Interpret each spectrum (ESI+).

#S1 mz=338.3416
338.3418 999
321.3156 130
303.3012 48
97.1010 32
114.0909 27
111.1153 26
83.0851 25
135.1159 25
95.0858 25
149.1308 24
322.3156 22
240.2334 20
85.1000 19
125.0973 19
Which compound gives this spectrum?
Likely formula C22H43NO ([M+H]+, ion C22H44NO+). Class: Fatty Acyls. RT = 11.4 min

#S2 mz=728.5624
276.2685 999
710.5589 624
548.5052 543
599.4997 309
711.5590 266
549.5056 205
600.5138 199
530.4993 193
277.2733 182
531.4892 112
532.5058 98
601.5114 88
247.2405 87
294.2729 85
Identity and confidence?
[M+H]+ of HexCer 35:2;O3, C41H77NO9. RT = 12.0 min

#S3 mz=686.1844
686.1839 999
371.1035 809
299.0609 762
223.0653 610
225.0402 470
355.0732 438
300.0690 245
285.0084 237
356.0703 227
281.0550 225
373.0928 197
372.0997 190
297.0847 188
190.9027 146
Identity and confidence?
No annotation. RT = 13.0 min

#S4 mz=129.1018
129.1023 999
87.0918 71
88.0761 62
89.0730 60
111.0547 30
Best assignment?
Ion formula C6H13N2O+; adduct and structure open. RT = 14.6 min

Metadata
Organism: Citrus sinensis
Mass spectrometer: maXis 4G
Preparation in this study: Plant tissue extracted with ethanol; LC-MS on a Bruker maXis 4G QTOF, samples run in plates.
Sample: hlb disease rating: 1.5; genotype: rootstock: Sour Orange; health: Survivor; material: Roots; strain: Parson Brown
Data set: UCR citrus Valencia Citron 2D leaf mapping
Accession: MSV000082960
